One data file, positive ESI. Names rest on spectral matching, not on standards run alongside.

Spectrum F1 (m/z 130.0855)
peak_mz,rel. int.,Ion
84.0800,100,C5H10N+ (CH2O2 lost)
84.0436,26,C4H6NO+ (C2H6O lost)
55.0538,23,C4H7+ (C2H5NO2 lost)
56.0490,20,C3H6N+ (C3H6O2 lost)
130.0853,9,precursor
70.0645,8,C4H8N+ (C2H4O2 lost)
103.0533,6,
72.0801,6,C4H10N+ (C2H2O2 lost)
57.0695,5,C4H9+ (C2H3NO2 lost)
88.1114,4,
102.0904,3,
67.0536,3,
82.0644,3,
95.0484,3,
56.9644,2,
112.0750,2,
Call: The ion is C6H12NO2+. tR 8.1 min.

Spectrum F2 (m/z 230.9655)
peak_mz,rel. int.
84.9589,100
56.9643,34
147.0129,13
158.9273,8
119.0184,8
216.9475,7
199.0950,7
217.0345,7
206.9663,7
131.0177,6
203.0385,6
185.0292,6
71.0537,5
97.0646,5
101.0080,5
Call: Unknown. tR 8.2 min.

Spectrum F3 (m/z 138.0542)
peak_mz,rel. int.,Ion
138.0539,100,precursor
110.0592,71,C6H8NO+ (CO lost)
121.0878,67,
94.0280,59,C5H4NO+ (C2H4O lost)
96.0436,35,C5H6NO+ (C2H2O lost)
101.9490,31,
120.0435,27,C7H6NO+ (H2O lost)
82.0644,23,C5H8N+ (C2O2 lost)
94.0643,22,C6H8N+ (CO2 lost)
80.0487,20,C5H6N+ (C2H2O2 lost)
65.0382,20,C5H5+ (C2H3NO2 lost)
92.0488,17,C6H6N+ (CH2O2 lost)
92.0241,16,C6H4O+•
120.0799,16,
56.0489,13,C3H6N+ (C4H2O2 lost)
71.9511,11,
78.0086,11,
71.9983,11,
121.0987,11,
96.0800,11,
110.0680,11,
56.9645,10,
119.9598,10,
72.9364,9,
106.0037,9,
110.0353,9,C6H6O2+•
67.0538,8,C5H7+ (C2HNO2 lost)
59.9981,7,
Call: The ion is C7H8NO2+. tR 8.2 min.

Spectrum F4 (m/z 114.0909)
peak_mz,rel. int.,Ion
114.0904,100,precursor
68.0489,34,C4H6N+ (C2H6O lost)
70.0645,14,C4H8N+ (C2H4O lost)
84.0801,12,C5H10N+ (CH2O lost)
86.0704,11,
96.0800,10,C6H10N+ (H2O lost)
69.0692,9,C5H9+ (CH3NO lost)
79.0535,8,C6H7+ (H2O + NH3 lost)
55.0174,8,C3H3O+ (C3H9N lost)
55.0538,8,C4H7+ (C2H5NO lost)
72.0438,8,C3H6NO+ (C3H6 lost)
86.0592,8,C4H8NO+ (C2H4 lost)
82.0281,7,
71.0486,5,C4H7O+ (C2H5N lost)
96.0437,5,
58.0647,4,C3H8N+ (C3H4O lost)
56.0491,4,C3H6N+ (C3H6O lost)
69.0327,4,C4H5O+ (C2H7N lost)
54.0335,4,C3H4N+ (C3H8O lost)
58.0283,3,C2H4NO+ (C4H8 lost)
72.0804,3,C4H10N+ (C2H2O lost)
56.9644,3,
96.0862,3,
67.0537,3,C5H7+ (CH5NO lost)
51.9397,2,
Call: The ion is C6H12NO+. tR 8.2 min.

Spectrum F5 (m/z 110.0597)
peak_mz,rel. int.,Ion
110.0592,100,precursor
82.0644,24,C5H8N+ (CO lost)
67.0411,18,
65.0380,16,C5H5+ (CH3NO lost)
55.0538,7,C4H7+ (C2HNO lost)
92.0488,6,C6H6N+ (H2O lost)
80.0488,6,C5H6N+ (CH2O lost)
96.0436,5,C5H6NO+ (CH2 lost)
59.9298,4,
59.9400,3,
82.0404,3,
55.0175,3,C3H3O+ (C3H5N lost)
95.0358,3,C5H5NO+•
67.0534,3,C5H7+ (HNCO lost)
68.0490,2,C4H6N+ (C2H2O lost)
83.0597,2,
64.9963,2,
53.0382,2,C4H5+ (C2H3NO lost)
54.0333,2,C3H4N+ (C3H4O lost)
56.0490,2,C3H6N+ (C3H2O lost)
80.0569,2,
95.0436,2,
55.0287,2,
78.0335,2,C5H4N+ (CH4O lost)
93.0439,2,
81.0327,1,C5H5O+ (CH3N lost)
Call: The ion is C6H8NO+. tR 8.3 min.

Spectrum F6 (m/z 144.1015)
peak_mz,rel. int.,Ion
98.0956,100,C6H12N+ (CH2O2 lost)
98.0592,98,C5H8NO+ (C2H6O lost)
70.0645,80,C4H8N+ (C3H6O2 lost)
88.0386,64,C3H6NO2+ (C4H8 lost)
69.0693,54,C5H9+ (C2H5NO2 lost)
56.0490,47,C3H6N+ (C4H8O2 lost)
144.1006,26,precursor
84.0437,26,C4H6NO+ (C3H8O lost)
84.9589,24,
84.0801,20,C5H10N+ (C2H4O2 lost)
129.9948,19,
55.0538,19,C4H7+ (C3H7NO2 lost)
56.9643,18,
116.1061,17,C6H14NO+ (CO lost)
115.0533,16,
126.0544,16,
86.0956,15,C5H12N+ (C2H2O2 lost)
96.0434,14,C5H6NO+ (C2H8O lost)
116.0609,12,
80.0489,11,C5H6N+ (C2H8O2 lost)
117.0690,10,
53.0382,9,C4H5+ (C3H9NO2 lost)
68.0491,9,C4H6N+ (C3H8O2 lost)
126.0901,8,C7H12NO+ (H2O lost)
111.9849,8,
60.0439,7,C2H6NO+ (C5H8O lost)
116.0483,6,
86.0594,6,C4H8NO+ (C3H6O lost)
129.0683,6,
70.0365,6,
50.0721,6,
57.0694,6,C4H9+ (C3H5NO2 lost)
81.0329,6,C5H5O+ (C2H9NO lost)
81.8964,5,
Call: The ion is C7H14NO2+. tR 8.3 min.

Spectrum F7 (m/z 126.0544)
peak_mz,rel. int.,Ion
80.0487,100,C5H6N+ (CH2O2 lost)
126.0540,69,precursor
108.0435,34,C6H6NO+ (H2O lost)
53.0381,19,C4H5+ (C2H3NO2 lost)
83.0722,19,
84.0437,15,C4H6NO+ (C2H2O lost)
70.0645,15,C4H8N+ (C2O2 lost)
56.0490,14,C3H6N+ (C3H2O2 lost)
98.0592,12,C5H8NO+ (CO lost)
55.0537,10,C4H7+ (C2HNO2 lost)
81.0328,8,C5H5O+ (CH3NO lost)
69.0567,8,
84.9589,8,
82.0644,8,C5H8N+ (CO2 lost)
68.0490,7,C4H6N+ (C2H2O2 lost)
61.9272,7,
56.9644,6,
84.0800,5,
55.0175,5,C3H3O+ (C3H5NO lost)
111.0310,4,
55.0413,4,
98.0953,4,
109.0384,3,
69.0331,3,
117.9107,2,
Call: The ion is C6H8NO2+. tR 8.3 min.

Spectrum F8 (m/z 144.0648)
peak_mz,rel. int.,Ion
98.0592,100,C5H8NO+ (CH2O2 lost)
98.0956,100,
70.0645,71,C4H8N+ (C2H2O3 lost)
88.0385,70,C3H6NO2+ (C3H4O lost)
69.0693,61,C5H9+ (CHNO3 lost)
56.0490,51,C3H6N+ (C3H4O3 lost)
144.0648,43,precursor
84.0436,32,C4H6NO+ (C2H4O2 lost)
55.0538,25,C4H7+ (C2H3NO3 lost)
84.9591,22,
86.0955,22,
96.0435,21,C5H6NO+ (CH4O2 lost)
115.0534,19,
84.0800,17,
129.9948,16,
126.0540,12,C6H8NO2+ (H2O lost)
56.9644,12,
116.1058,11,
58.0647,10,C3H8N+ (C3H2O3 lost)
80.0489,9,C5H6N+ (CH2O2 + H2O lost)
114.0538,9,C5H8NO2+ (CH2O lost)
116.0605,9,
60.0441,9,C2H6NO+ (C4H4O2 lost)
126.0901,8,
129.0672,8,
53.0381,7,C4H5+ (C2H5NO3 lost)
81.0328,7,C5H5O+ (CH5NO2 lost)
117.0688,7,
116.0490,7,
111.9846,7,
66.0934,7,
92.8833,6,
57.0697,6,C4H9+ (C2HNO3 lost)
Call: The ion is C6H10NO3+. tR 8.3 min.

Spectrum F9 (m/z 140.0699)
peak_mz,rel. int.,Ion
94.0643,100,C6H8N+ (CH2O2 lost)
140.0694,50,precursor
122.0592,36,C7H8NO+ (H2O lost)
108.0436,35,C6H6NO+ (CH4O lost)
56.9643,33,
80.0488,21,C5H6N+ (C2H4O2 lost)
67.0536,18,C5H7+ (C2H3NO2 lost)
70.0645,16,C4H8N+ (C3H2O2 lost)
112.0749,14,C6H10NO+ (CO lost)
62.9286,14,
96.0437,11,C5H6NO+ (C2H4O lost)
126.0539,11,C6H8NO2+ (CH2 lost)
53.0381,10,C4H5+ (C3H5NO2 lost)
138.0547,10,
55.0540,9,C4H7+ (C3H3NO2 lost)
84.0802,8,C5H10N+ (C2O2 lost)
81.0329,8,C5H5O+ (C2H5NO lost)
68.0490,8,C4H6N+ (C3H4O2 lost)
69.0443,7,
56.0489,7,C3H6N+ (C4H4O2 lost)
98.0591,6,C5H8NO+ (C2H2O lost)
84.0436,5,C4H6NO+ (C3H4O lost)
55.0175,5,C3H3O+ (C4H7NO lost)
71.0599,5,
74.0956,5,
56.9615,5,
69.0330,4,C4H5O+ (C3H5NO lost)
Call: The ion is C7H10NO2+. tR 8.3 min.
Chance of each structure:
- deferiprone, Cc1c(O)c(=O)ccn1C as [M+H]+ (7%)
- 5-(hydroxymethyl)-1-methylpyrrole-2-carbaldehyde, Cn1c(C=O)ccc1CO as [M+H]+ (6%)
- 1,4-dimethylpyridin-1-ium-2,3-diol, Cc1cc[n+](C)c(O)c1O as [M+H]+ (3%)
- not listed (84%)

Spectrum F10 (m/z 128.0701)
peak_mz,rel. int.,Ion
70.0645,100,C4H8N+ (C2H2O2 lost)
100.0749,83,C5H10NO+ (CO lost)
82.0644,31,C5H8N+ (CH2O2 lost)
128.0698,28,precursor
55.0538,10,C4H7+ (C2H3NO2 lost)
83.0723,5,
86.0593,3,
110.0590,3,
67.0411,3,
68.0488,3,
57.0443,3,
84.0800,3,
80.0488,2,
Call: The ion is C6H10NO2+. tR 8.3 min.

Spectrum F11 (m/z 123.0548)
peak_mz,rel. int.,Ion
123.0544,100,precursor
80.0488,88,C5H6N+ (HNCO lost)
96.0436,23,C5H6NO+ (HCN lost)
53.0382,8,C4H5+ (C2H2N2O lost)
67.0536,6,
95.0484,6,
78.0331,5,C5H4N+ (CH3NO lost)
81.0692,4,
72.9365,4,
60.9375,3,
58.9322,3,
55.0538,3,
95.0847,3,
79.0536,3,
106.0278,3,C6H4NO+ (NH3 lost)
59.9298,3,
106.9427,2,
91.0232,2,
58.9973,2,
77.0077,2,
95.0596,2,
108.9583,2,
Call: [M+H]+ of C6H6N2O. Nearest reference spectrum Nicotinamide, n1cccc(C(N)=O)c1; the fit is partial, so an isomer is as likely. tR 8.3 min.

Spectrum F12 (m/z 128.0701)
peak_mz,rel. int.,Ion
84.0800,100,C5H10N+ (CO2 lost)
84.0436,24,C4H6NO+ (C2H4O lost)
55.0538,24,C4H7+ (C2H3NO2 lost)
56.0490,21,C3H6N+ (C3H4O2 lost)
72.0800,9,C4H10N+ (C2O2 lost)
70.0645,7,C4H8N+ (C2H2O2 lost)
103.0533,6,
57.0694,6,C4H9+ (C2HNO2 lost)
102.0906,5,
82.0645,4,C5H8N+ (CH2O2 lost)
88.1113,4,
67.0537,4,C5H7+ (CH3NO2 lost)
56.9644,4,
95.0485,3,
112.0750,2,
Call: The ion is C6H10NO2+. tR 8.3 min.

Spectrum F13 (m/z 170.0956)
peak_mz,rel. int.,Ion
170.0954,100,precursor
93.0565,84,C6H7N+•
92.0486,49,C6H6N+ (C6H6 lost)
101.9489,24,
119.9593,12,
70.0645,9,C4H8N+ (C8H4 lost)
56.9644,8,
124.0750,8,
65.0379,7,C5H5+ (C7H7N lost)
96.0798,7,
87.9552,7,
105.9422,6,
82.0643,6,C5H8N+ (C7H4 lost)
110.0594,5,
153.0692,5,C12H9+ (NH3 lost)
160.0444,5,
137.9705,5,
84.9587,5,
68.0490,4,C4H6N+ (C8H6 lost)
55.0537,4,C4H7+ (C8H5N lost)
115.0532,4,C9H7+ (C3H5N lost)
80.0488,4,C5H6N+ (C7H6 lost)
55.0177,4,
67.0535,4,C5H7+ (C7H5N lost)
Call: The ion is C12H12N+. Class: Benzene and substituted derivatives. tR 8.4 min.

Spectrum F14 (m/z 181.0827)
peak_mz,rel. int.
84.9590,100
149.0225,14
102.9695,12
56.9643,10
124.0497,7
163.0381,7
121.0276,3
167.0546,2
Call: No annotation. tR 8.4 min.

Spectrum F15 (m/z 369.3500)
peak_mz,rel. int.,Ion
369.3504,100,precursor
147.1158,90,C11H15+
95.0848,75,C7H11+
161.1315,74,C12H17+
135.1160,62,C10H15+
109.1003,59,C8H13+
81.0691,49,C6H9+
83.0848,36,C6H11+
175.1471,35,C13H19+ (C14H26 lost)
123.1159,31,C9H15+
57.0694,29,C4H9+
107.0845,28,C8H11+
149.1314,27,C11H17+
133.1004,25,C10H13+
69.0693,24,C5H9+
93.0692,23,C7H9+
119.0846,22,C9H11+
121.1001,21,C9H13+
97.1004,21,C7H13+
105.0692,20,C8H9+
67.0537,17,C5H7+
259.2416,17,
55.0538,16,C4H7+
215.1776,15,C16H23+ (C11H22 lost)
71.0851,15,C5H11+
203.1784,14,C15H23+ (C12H22 lost)
163.1473,14,C12H19+
201.1635,13,
187.1471,13,C14H19+ (C13H26 lost)
243.2089,11,C18H27+ (C9H18 lost)
247.2416,11,
84.9592,11,
189.1630,11,C14H21+ (C13H24 lost)
85.1007,10,C6H13+
229.1943,10,C17H25+ (C10H20 lost)
273.2557,10,C20H33+ (C7H12 lost)
Call: The ion is C27H45+. Class: Steroids and steroid derivatives. tR 8.4 min.

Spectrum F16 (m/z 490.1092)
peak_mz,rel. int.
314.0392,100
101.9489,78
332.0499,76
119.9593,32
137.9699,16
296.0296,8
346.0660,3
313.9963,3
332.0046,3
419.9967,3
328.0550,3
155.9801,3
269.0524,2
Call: No confident match or formula. tR 8.4 min.

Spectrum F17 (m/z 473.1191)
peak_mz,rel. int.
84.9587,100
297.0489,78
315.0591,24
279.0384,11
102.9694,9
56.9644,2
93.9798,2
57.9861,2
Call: No annotation. tR 8.4 min.

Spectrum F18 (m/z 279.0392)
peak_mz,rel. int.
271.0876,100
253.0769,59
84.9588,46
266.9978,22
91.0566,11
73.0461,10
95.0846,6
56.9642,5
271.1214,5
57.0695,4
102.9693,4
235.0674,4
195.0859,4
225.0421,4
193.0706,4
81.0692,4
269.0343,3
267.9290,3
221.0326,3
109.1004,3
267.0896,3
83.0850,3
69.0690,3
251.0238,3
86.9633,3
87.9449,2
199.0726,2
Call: Unknown. tR 8.4 min.

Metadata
Organism or sample type: Homo sapiens
MS platform: Orbitrap Fusion Lumos
Preparation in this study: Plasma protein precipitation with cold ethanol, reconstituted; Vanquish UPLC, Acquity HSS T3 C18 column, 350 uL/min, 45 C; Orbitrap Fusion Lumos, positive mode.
Material: plasma (NIST SRM 1950)
Extract: cold ethanol protein precipitation
Method: C18 HSS T3, positive mode
Title: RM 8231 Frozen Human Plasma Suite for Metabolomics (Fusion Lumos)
